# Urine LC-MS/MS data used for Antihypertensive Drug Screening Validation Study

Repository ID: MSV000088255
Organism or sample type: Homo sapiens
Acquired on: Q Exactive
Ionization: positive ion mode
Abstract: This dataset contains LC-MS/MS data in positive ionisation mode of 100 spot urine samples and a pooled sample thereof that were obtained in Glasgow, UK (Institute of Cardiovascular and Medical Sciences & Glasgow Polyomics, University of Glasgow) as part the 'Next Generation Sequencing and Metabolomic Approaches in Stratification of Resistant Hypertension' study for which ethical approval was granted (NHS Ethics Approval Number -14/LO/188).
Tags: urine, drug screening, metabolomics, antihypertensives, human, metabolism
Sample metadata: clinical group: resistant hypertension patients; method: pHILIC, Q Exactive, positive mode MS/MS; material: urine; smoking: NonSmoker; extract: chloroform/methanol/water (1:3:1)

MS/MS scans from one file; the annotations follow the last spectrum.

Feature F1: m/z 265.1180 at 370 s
Strong [>20%] | 84.0445 [C4H6NO+]	91.0544 [C7H7+ benzyl/tropylium]	130.0502 [C5H8NO3+ (*C(CCC(N)=O)C(=O)O)]
Medium [5-20%] | 56.0499 [C3H6N+]	65.0388 [C5H5+]	83.0601 [C4H7N2+]	129.0655 [C5H9N2O2+]	136.0755 [C8H10NO+ (*NC(=O)Cc1ccccc1)]	147.0768 [C5H11N2O3+ (*NC(CCC(N)=O)C(=O)O)]
Feature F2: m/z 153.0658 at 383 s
Strong [>20%] | 92.0497 [C6H6N+ (loss of CH3NO2)]	108.0443 [C6H6NO+ (loss of CH3NO)]	153.0650 [C7H9N2O2+ precursor]
Medium [5-20%] | 53.0391 [C4H5+]	80.0493 [C5H6N+ (loss of C2H3NO2)]	95.0126 [C5H3O2+ (loss of C2H6N2)]	96.0443	110.0600	126.0554	136.0393 [C7H6NO2+ (loss of NH3)]
Weak [<5%] | 84.0444 [C4H6NO+ (loss of C3H3NO)]
Feature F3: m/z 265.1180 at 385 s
Strong [>20%] | 84.0444 [C4H6NO+]	91.0543 [C7H7+ benzyl/tropylium]	130.0502 [C5H8NO3+ (*C(CCC(N)=O)C(=O)O)]
Medium [5-20%] | 56.0498 [C3H6N+]	65.0387	83.0607 [C4H7N2+]	129.0654 [C5H9N2O2+]	136.0754 [C8H10NO+ (*NC(=O)Cc1ccccc1)]	147.0768 [C5H11N2O3+ (*NC(CCC(N)=O)C(=O)O)]
Feature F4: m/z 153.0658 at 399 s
Strong [>20%] | 92.0498 [C6H6N+ (loss of CH3NO2)]	108.0445 [C6H6NO+ (loss of CH3NO)]	153.0650 [C7H9N2O2+ precursor]
Medium [5-20%] | 53.0391 [C4H5+]	80.0492 [C5H6N+ (loss of C2H3NO2)]	95.0126 [C5H3O2+ (loss of C2H6N2)]	96.0443	110.0597	126.0543
Weak [<5%] | 136.0394 [C7H6NO2+ (loss of NH3)]
Feature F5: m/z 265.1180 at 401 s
Strong [>20%] | 84.0445 [C4H6NO+]	91.0543 [C7H7+ benzyl/tropylium]	130.0501 [C5H8NO3+ (*C(CCC(N)=O)C(=O)O)]	265.1201 [C13H17N2O4+ precursor]
Medium [5-20%] | 56.0498 [C3H6N+]	83.0600 [C4H7N2+]	121.9668	129.0654 [C5H9N2O2+]	136.0754 [C8H10NO+ (*NC(=O)Cc1ccccc1)]	147.0767 [C5H11N2O3+ (*NC(CCC(N)=O)C(=O)O)]	210.8996	212.0954	212.8976	233.9142
Weak [<5%] | 65.0387	153.0650	207.1591	224.0291
Feature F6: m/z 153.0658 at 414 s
Strong [>20%] | 92.0498 [C6H6N+ (loss of CH3NO2)]	108.0444 [C6H6NO+ (loss of CH3NO)]	153.0650 [C7H9N2O2+ precursor]
Medium [5-20%] | 53.0391 [C4H5+]	80.0493 [C5H6N+ (loss of C2H3NO2)]	95.0126 [C5H3O2+ (loss of C2H6N2)]	96.0443	110.0599	126.0555
Weak [<5%] | 84.0444 [C4H6NO+ (loss of C3H3NO)]	136.0378
Feature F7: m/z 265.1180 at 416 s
Strong [>20%] | 84.0445 [C4H6NO+]	91.0544 [C7H7+ benzyl/tropylium]	130.0501 [C5H8NO3+ (*C(CCC(N)=O)C(=O)O)]
Medium [5-20%] | 56.0499 [C3H6N+]	65.0388	83.0600 [C4H7N2+]	129.0654 [C5H9N2O2+]	136.0754 [C8H10NO+ (*NC(=O)Cc1ccccc1)]	147.0767 [C5H11N2O3+ (*NC(CCC(N)=O)C(=O)O)]	187.8825
Feature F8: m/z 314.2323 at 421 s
Strong [>20%] | 85.0286 [C4H5O2+]	314.2328 [C17H32NO4+ precursor]
Medium [5-20%] | 60.0811 [C3H10N+]	153.1280 [C10H17O+]	255.1582
Weak [<5%] | 57.0337 [C3H5O+]	103.0389 [C4H7O3+]
Feature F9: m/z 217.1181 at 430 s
Strong [>20%] | 70.0651 [C4H8N+]	84.0445	112.0757 [C6H10NO+]	130.0501 [C5H8NO3+ (loss of C4H9NO)]
Medium [5-20%] | 129.1017 [C6H13N2O+ (loss of C3H4O3)]	157.0977 [C7H13N2O2+ (loss of C2H4O2)]	158.0815 [C7H12NO3+ (loss of C2H5NO)]	171.1133 [C8H15N2O2+ (loss of CH2O2)]	175.1077 [C7H15N2O3+ (loss of C2H2O)]
Weak [<5%] | 56.0498 [C3H6N+]	84.0810 [C5H10N+]
Feature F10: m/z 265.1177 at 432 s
Strong [>20%] | 84.0444 [C4H6NO+]	91.0543 [C7H7+ benzyl/tropylium]	130.0500 [C5H8NO3+ (*C(CCC(N)=O)C(=O)O)]
Medium [5-20%] | 56.0499 [C3H6N+]	83.0600 [C4H7N2+]	88.0394	129.0651 [C5H9N2O2+]	136.0755 [C8H10NO+ (*NC(=O)Cc1ccccc1)]	147.0766 [C5H11N2O3+ (*NC(CCC(N)=O)C(=O)O)]	187.8830
Weak [<5%] | 65.0387 [C5H5+]
Feature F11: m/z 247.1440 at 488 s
Strong [>20%] | 60.0810 [C3H10N+ protonated trimethylamine]	91.0543 [C7H7+]	118.0651 [C8H8N+ (*c1c[nH]c2ccccc12)]	124.0866	144.0815 [C10H10N+]	146.0602 [C9H8NO+]	188.0710 [C11H10NO2+ (loss of C3H9N)]
Medium [5-20%] | 115.0542 [C9H7+]	117.0570 [C8H7N+•]	143.0733 [C10H9N+•]
Feature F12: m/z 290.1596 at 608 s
Strong [>20%] | 60.0810 [C3H10N+]	85.0286 [C4H5O2+]	101.0598 [C5H9O2+]	129.0543 [C6H9O3+]	231.0863 [C10H15O6+ (loss of C3H9N)]	290.1605 [C13H24NO6+ precursor]
Medium [5-20%] | 55.0547 [C4H7+]	57.0337 [C3H5O+]	59.0494 [C3H7O+]
Weak [<5%] | 180.1387
Feature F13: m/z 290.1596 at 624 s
Strong [>20%] | 85.0285 [C4H5O2+]	231.0869 [C10H15O6+ (loss of C3H9N)]	290.1607 [C13H24NO6+ precursor]
Medium [5-20%] | 55.0547 [C4H7+]	60.0810 [C3H10N+]	83.0492 [C5H7O+]	101.0598 [C5H9O2+]	111.0443 [C6H7O2+]	129.0544 [C6H9O3+]	213.0749 [C10H13O5+ (loss of C3H11NO)]
Feature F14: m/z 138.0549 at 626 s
Strong [>20%] | 94.0650 [C6H8N+ (loss of CO2)]	138.0555 [C7H8NO2+ precursor]
Medium [5-20%] | 96.0444 [C5H6NO+ (loss of C2H2O)]	110.0598 [C6H8NO+ (loss of CO)]
Weak [<5%] | 53.0389 [C4H5+ (loss of C3H3NO2)]	65.0387 [C5H5+ (loss of C2H3NO2)]	79.0418	92.0497 [C6H6N+ (loss of CH2O2)]	93.0573 [C6H7N+•]
Feature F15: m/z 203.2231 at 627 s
Strong [>20%] | 84.0810 [C5H10N+]	100.0755	112.1118	129.1392 [C7H17N2+ (*CCCCNCCCN)]	203.2230 [C10H27N4+ precursor]
Medium [5-20%] | 58.0652 [C3H8N+]	72.0806 [C4H10N+]
Weak [<5%] | 126.0920
Feature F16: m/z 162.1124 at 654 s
Strong [>20%] | 60.0811 [C3H10N+]	85.0287 [C4H5O2+ (loss of C3H11NO)]	98.0602 [C5H8NO+ (loss of C2H8O2)]	103.0388 [C4H7O3+ (loss of C3H9N)]	162.1119 [C7H16NO3+ precursor]
Medium [5-20%] | 58.0652 [C3H8N+]	70.0651 [C4H8N+ (loss of C3H8O3)]	102.0911 [C5H12NO+ (loss of C2H4O2)]	116.0710 [C5H10NO2+ (loss of C2H6O)]	144.0650
Weak [<5%] | 57.0337 [C3H5O+]	59.0730
Feature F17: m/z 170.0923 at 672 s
Strong [>20%] | 83.0601 [C4H7N2+ (loss of C3H5NO2)]	95.0602 [C5H7N2+ (loss of C2H5NO2)]	96.0685	109.0765 [C6H9N2+ (loss of CH3NO2)]	124.0869 [C6H10N3+ (loss of CH2O2)]	170.0927 [C7H12N3O2+ precursor]
Medium [5-20%] | 56.0500 [C3H6N+]	68.0497 [C4H6N+]	81.0448 [C4H5N2+ (loss of C3H7NO2)]	97.0758 [C5H9N2+ (loss of C2H3NO2)]	125.0706 [C6H9N2O+ (loss of CH3NO)]	126.1024 [C6H12N3+ (loss of CO2)]
Feature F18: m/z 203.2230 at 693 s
Strong [>20%] | 84.0810 [C5H10N+]	112.1118	129.1391 [C7H17N2+ (*CCCCNCCCN)]	203.2230 [C10H27N4+ precursor]
Medium [5-20%] | 58.0656 [C3H8N+]	72.0805 [C4H10N+]

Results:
F1 (265.1180): Phenylacetylglutamine, C13H16N2O4, [M+H]+, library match (level 2). SMILES NC(=O)CCC(NC(=O)Cc1ccccc1)C(=O)O. (Carboxylic acids and derivatives)
F2 (153.0658): [M+H]+ of C7H8N2O2; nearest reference Cn1ccc(=O)c(C(=N)O)c1, or a close isomer. Belongs to Organoheterocyclic compounds > Pyridines and derivatives.
F3 (265.1180): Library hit: Phenylacetylglutamine; C13H16N2O4; [M+H]+; NC(=O)CCC(NC(=O)Cc1ccccc1)C(=O)O. Class: Organic acids and derivatives > Carboxylic acids and derivatives.
F4 (153.0658): C7H8N2O2, [M+H]+: Cn1ccc(=O)c(C(=N)O)c1 or an isomer (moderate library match). (Organoheterocyclic compounds / Pyridines and derivatives)
F5 (265.1180): Phenylacetylglutamine, C13H16N2O4, [M+H]+, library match (level 2). SMILES c1(CC(=O)NC(CCC(N)=O)C(=O)O)ccccc1. (Organic acids and derivatives > Carboxylic acids and derivatives)
F6 (153.0658): [M+H]+ of C7H8N2O2; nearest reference O=c1ccn(C)cc1C(=N)O, or a close isomer. Compound class: Organoheterocyclic compounds > Pyridines and derivatives.
F7 (265.1180): Level 2: Phenylacetylglutamine | C13H16N2O4 | [M+H]+ | NC(=O)CCC(NC(=O)Cc1ccccc1)C(=O)O. Class: Carboxylic acids and derivatives.
F8 (314.2323): Level 3: CAR 10:1 | C17H31NO4 | [M+H]+. The chain is known only by its carbons and double bonds.
F9 (217.1181): Level 3: C9H16N2O4 | [M+H]+ | 2,5-Bis(acetylamino)pentanoic acid or isomer | CC(=O)NCCCC(NC(C)=O)C(=O)O. (Organic acids and derivatives > Carboxylic acids and derivatives)
F10 (265.1177): [M+H]+, C13H16N2O4, NC(=O)CCC(NC(=O)Cc1ccccc1)C(=O)O, Phenylacetylglutamine [level 2]. Compound class: Organic acids and derivatives > Carboxylic acids and derivatives.
F11 (247.1440): C14H18N2O2, seen as [M+H]+. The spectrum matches Hypaphorine, C[N+](C)(C)C(Cc1c[nH]c2ccccc12)C(=O)[O-] (MSI level 2). Class: Organic acids and derivatives / Carboxylic acids and derivatives.
F12 (290.1596): Lipid CAR 6:1;O2 (C13H23NO6, [M+H]+), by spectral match. (acylcarnitine)
F13 (290.1596): CAR 6:1;O2, C13H23NO6, [M+H]+ (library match). (acylcarnitine)
F14 (138.0549): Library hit: Trigonelline; C7H7NO2; [M+H]+; [O-]C(=O)c1ccc[n+](C)c1. Class: Organoheterocyclic compounds / Pyridines and derivatives.
F15 (203.2231): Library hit: Spermine; C10H26N4; [M+H]+; NCCCNCCCCNCCCN. (Organic nitrogen compounds > Organonitrogen compounds)
F16 (162.1124): C7H16NO3+ fits the precursor and fragments; [M+H]+ of C7H15NO3. Structure not assigned.
F17 (170.0923): [M+H]+ of 1-Methyl-L-histidine (C7H11N3O2); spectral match. Cn1cnc(CC(N)C(=O)O)c1 Could also be 3-methylhistidine (Cn1cncc1CC(N)C(=O)O). (Organic acids and derivatives / Carboxylic acids and derivatives)
F18 (203.2230): [M+H]+ of Spermine (C10H26N4); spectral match. C(CCCNCCCN)NCCCN. Belongs to Organic nitrogen compounds > Organonitrogen compounds.
